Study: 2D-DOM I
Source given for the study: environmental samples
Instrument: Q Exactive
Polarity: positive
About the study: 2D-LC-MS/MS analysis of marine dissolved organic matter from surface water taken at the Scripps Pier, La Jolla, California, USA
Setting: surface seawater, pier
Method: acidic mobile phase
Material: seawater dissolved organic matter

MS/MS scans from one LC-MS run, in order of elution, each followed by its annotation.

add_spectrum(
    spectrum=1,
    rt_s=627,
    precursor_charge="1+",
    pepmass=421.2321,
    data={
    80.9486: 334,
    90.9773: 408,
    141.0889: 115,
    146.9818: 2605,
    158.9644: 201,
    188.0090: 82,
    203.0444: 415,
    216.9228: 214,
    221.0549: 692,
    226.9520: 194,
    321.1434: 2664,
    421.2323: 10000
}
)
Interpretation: Likely formula C18H39O7P ([M+Na]+, ion C18H39NaO7P+).
Annotated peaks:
m/z 141.0889 C6H14NaO2+
m/z 146.9818 C2H5NaO4P+
m/z 203.0444 C6H13NaO4P+
m/z 221.0549 C6H15NaO5P+
m/z 321.1434 C12H27NaO6P+ (loss of C6H12O)
m/z 421.2323 precursor
Possible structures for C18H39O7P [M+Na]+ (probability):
Tri(butoxyethyl)phosphate, CCCCOCCOP(=O)(OCCOCCCC)OCCOCCCC: 0.17
none of these: 0.83

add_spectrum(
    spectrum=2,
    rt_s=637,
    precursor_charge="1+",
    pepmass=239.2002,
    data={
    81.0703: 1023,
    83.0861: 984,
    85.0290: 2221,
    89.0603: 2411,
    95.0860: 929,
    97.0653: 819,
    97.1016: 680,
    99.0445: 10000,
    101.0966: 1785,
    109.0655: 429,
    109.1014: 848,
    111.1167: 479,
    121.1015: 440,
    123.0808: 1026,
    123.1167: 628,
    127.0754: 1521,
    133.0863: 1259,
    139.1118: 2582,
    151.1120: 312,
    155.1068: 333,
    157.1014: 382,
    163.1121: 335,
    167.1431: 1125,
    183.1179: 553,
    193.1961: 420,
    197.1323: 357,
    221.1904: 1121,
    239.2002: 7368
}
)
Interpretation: The ion is C15H27O2+.
Annotated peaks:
m/z 81.0703 C6H9+ (loss of C9H18O2)
m/z 83.0861 C6H11+ (loss of C9H16O2)
m/z 85.0290 C4H5O2+ (loss of C11H22)
m/z 95.0860 C7H11+ (loss of C8H16O2)
m/z 97.0653 C6H9O+ (loss of C9H18O)
m/z 97.1016 C7H13+ (loss of C8H14O2)
m/z 99.0445 C5H7O2+ (loss of C10H20)
m/z 101.0966 C6H13O+ (loss of C9H14O)
m/z 109.0655 C7H9O+ (loss of C8H18O)
m/z 109.1014 C8H13+ (loss of C7H14O2)
m/z 111.1167 C8H15+ (loss of C7H12O2)
m/z 121.1015 C9H13+ (loss of C6H14O2)
m/z 123.0808 C8H11O+ (loss of C7H16O)
m/z 123.1167 C9H15+ (loss of C6H12O2)
m/z 127.0754 C7H11O2+ (loss of C8H16)
m/z 139.1118 C9H15O+ (loss of C6H12O)
m/z 167.1431 C11H19O+ (loss of C4H8O)
m/z 193.1961 C14H25+ (loss of CH2O2)
m/z 221.1904 C15H25O+ (loss of H2O)
m/z 239.2002 precursor

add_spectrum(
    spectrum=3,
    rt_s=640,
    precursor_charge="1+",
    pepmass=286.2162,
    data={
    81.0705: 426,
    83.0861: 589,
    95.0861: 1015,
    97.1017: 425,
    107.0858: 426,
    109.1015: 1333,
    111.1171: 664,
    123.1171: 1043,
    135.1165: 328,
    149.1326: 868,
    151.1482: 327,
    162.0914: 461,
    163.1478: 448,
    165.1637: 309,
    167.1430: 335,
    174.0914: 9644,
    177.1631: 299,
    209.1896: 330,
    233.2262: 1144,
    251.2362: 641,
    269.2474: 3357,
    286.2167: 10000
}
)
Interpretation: The ion is C19H28NO+.
Annotated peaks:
m/z 81.0705 C6H9+
m/z 83.0861 C6H11+
m/z 95.0861 C7H11+ (loss of C12H17NO)
m/z 97.1017 C7H13+ (loss of C12H15NO)
m/z 107.0858 C8H11+ (loss of C11H17NO)
m/z 109.1015 C8H13+ (loss of C11H15NO)
m/z 111.1171 C8H15+ (loss of C11H13NO)
m/z 123.1171 C9H15+ (loss of C10H13NO)
m/z 149.1326 C11H17+ (loss of C8H11NO)
m/z 162.0914 C10H12NO+ (loss of C9H16)
m/z 163.1478 C12H19+ (loss of C7H9NO)
m/z 174.0914 C11H12NO+ (loss of C8H16)
m/z 286.2167 precursor

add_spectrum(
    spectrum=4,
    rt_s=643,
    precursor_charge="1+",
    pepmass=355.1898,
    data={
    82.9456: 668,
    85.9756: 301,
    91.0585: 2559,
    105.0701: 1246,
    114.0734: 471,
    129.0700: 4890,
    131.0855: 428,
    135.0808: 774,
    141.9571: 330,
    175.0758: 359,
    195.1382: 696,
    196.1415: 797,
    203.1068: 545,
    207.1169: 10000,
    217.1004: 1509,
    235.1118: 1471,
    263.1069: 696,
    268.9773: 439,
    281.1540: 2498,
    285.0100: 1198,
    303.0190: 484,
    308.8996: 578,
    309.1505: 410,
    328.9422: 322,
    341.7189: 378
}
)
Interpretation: Likely formula C22H26O4 ([M+H]+, ion C22H27O4+).
Annotated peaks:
m/z 105.0701 C8H9+
m/z 129.0700 C10H9+
m/z 131.0855 C10H11+
m/z 135.0808 C9H11O+
m/z 195.1382 C12H19O2+ (loss of C10H8O2)
m/z 203.1068 C13H15O2+ (loss of C9H12O2)
m/z 207.1169 C16H15+ (loss of C6H12O4)
m/z 235.1118 C17H15O+ (loss of C5H12O3)
m/z 281.1540 C19H21O2+ (loss of C3H6O2)
Possible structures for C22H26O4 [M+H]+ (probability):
CCOC(=O)C(CCC(C(=O)OCC)c1ccccc1)c1ccccc1 (in silico): 0.10
none of these: 0.90

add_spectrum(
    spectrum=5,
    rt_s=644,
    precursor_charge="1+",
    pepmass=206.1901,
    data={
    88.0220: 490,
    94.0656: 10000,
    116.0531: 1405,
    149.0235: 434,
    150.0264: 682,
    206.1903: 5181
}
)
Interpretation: Likely formula C14H23N ([M+H]+, ion C14H24N+).
Annotated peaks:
m/z 94.0656 C6H8N+ (loss of C8H16)
m/z 206.1903 precursor

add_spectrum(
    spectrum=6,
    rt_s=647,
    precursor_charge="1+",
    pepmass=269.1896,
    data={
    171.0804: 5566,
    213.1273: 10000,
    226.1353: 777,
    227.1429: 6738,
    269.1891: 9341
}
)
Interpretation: The ion is C19H25O+.
Annotated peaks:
m/z 171.0804 C12H11O+ (loss of C7H14)
m/z 213.1273 C15H17O+ (loss of C4H8)
m/z 227.1429 C16H19O+ (loss of C3H6)
m/z 269.1891 precursor

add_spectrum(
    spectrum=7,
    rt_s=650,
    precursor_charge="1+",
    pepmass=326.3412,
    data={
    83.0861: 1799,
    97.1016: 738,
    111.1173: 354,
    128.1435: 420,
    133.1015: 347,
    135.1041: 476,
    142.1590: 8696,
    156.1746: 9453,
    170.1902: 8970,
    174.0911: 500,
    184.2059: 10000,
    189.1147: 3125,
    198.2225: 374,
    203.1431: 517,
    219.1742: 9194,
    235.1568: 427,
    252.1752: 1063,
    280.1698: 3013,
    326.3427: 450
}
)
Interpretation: The ion is C21H44NO+.
Annotated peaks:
m/z 83.0861 C6H11+
m/z 97.1016 C7H13+
m/z 128.1435 C8H18N+ (loss of C13H26O)
m/z 142.1590 C9H20N+ (loss of C12H24O)
m/z 156.1746 C10H22N+ (loss of C11H22O)
m/z 170.1902 C11H24N+ (loss of C10H20O)
m/z 184.2059 C12H26N+ (loss of C9H18O)
m/z 326.3427 precursor

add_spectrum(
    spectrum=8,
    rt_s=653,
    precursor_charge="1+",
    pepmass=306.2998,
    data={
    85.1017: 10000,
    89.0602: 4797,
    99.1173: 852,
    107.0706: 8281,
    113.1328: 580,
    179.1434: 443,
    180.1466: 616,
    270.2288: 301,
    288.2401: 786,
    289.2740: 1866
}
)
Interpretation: Likely formula C17H36O3 ([M+NH4]+, ion C17H40NO3+). Class: Organooxygen compounds.
Annotated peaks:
m/z 85.1017 C6H13+
m/z 99.1173 C7H15+
m/z 107.0706 C4H11O3+ (loss of C13H29N)
m/z 113.1328 C8H17+ (loss of C9H23NO3)
m/z 289.2740 C17H37O3+ (loss of NH3)
Possible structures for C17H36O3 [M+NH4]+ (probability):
2-(2-tridecoxyethoxy)ethanol, CCCCCCCCCCCCCOCCOCCO: 0.16
2-[2-(11-methyldodecoxy)ethoxy]ethanol, CC(C)CCCCCCCCCCOCCOCCO: 0.08
CCC(C)CCCCCCCCCOCCOCCO (in silico): 0.03
none of these: 0.73

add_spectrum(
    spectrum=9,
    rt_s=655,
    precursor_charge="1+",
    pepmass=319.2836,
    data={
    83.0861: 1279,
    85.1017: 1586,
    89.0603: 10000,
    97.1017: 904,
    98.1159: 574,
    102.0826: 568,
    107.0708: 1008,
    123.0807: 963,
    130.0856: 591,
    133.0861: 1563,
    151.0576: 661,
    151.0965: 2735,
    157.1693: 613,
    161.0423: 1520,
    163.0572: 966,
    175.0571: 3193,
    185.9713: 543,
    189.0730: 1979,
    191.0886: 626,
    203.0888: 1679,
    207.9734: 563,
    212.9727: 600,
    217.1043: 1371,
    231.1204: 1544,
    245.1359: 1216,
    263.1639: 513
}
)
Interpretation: Likely formula C18H38O4 ([M+H]+, ion C18H39O4+). Class: Organooxygen compounds.
Annotated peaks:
m/z 83.0861 C6H11+
m/z 85.1017 C6H13+
m/z 97.1017 C7H13+
m/z 107.0708 C4H11O3+
m/z 123.0807 C8H11O+ (loss of C10H28O3)
m/z 151.0965 C6H15O4+ (loss of C12H24)
Possible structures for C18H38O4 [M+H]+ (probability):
Triethylene Glycol Monododecyl Ether, CCCCCCCCCCCCOCCOCCOCCO: 0.25
none of these: 0.75

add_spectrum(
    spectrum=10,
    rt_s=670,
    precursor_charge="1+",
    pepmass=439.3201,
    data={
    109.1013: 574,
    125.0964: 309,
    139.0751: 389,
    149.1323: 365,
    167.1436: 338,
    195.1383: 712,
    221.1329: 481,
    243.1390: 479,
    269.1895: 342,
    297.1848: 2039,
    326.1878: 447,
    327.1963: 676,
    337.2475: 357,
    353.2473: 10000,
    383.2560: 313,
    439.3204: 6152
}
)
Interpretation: The ion is C29H43O3+.
Annotated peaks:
m/z 109.1013 C8H13+
m/z 195.1383 C12H19O2+
m/z 221.1329 C17H17+
m/z 243.1390 C16H19O2+ (loss of C13H24O)
m/z 297.1848 C20H25O2+ (loss of C9H18O)
m/z 327.1963 C21H27O3+ (loss of C8H16)
m/z 353.2473 C24H33O2+ (loss of C5H10O)
m/z 439.3204 precursor

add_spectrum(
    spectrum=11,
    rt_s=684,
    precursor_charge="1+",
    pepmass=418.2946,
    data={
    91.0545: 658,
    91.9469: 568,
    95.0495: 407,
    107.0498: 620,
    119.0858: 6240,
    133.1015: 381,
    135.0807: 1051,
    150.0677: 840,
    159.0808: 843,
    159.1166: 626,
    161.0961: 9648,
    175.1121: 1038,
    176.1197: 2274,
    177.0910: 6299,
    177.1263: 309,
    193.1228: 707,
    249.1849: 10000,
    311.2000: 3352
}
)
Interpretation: Likely formula C25H36O4 ([M+NH4]+, ion C25H40NO4+). Class: Benzene and substituted derivatives.
Annotated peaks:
m/z 91.0545 C7H7+
m/z 95.0495 C6H7O+
m/z 107.0498 C7H7O+
m/z 119.0858 C9H11+
m/z 135.0807 C9H11O+
m/z 159.0808 C11H11O+
m/z 159.1166 C12H15+
m/z 161.0961 C11H13O+
m/z 175.1121 C12H15O+
m/z 176.1197 C12H16O+•
m/z 177.0910 C11H13O2+
m/z 193.1228 C12H17O2+
m/z 249.1849 C16H25O2+ (loss of C9H15NO2)

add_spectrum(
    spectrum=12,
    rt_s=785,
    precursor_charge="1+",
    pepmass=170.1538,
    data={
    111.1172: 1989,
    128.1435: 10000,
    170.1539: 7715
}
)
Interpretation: Likely formula C10H19NO ([M+H]+, ion C10H20NO+).
Annotated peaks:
m/z 111.1172 C8H15+ (loss of C2H5NO)
m/z 128.1435 C8H18N+ (loss of C2H2O)
m/z 170.1539 precursor
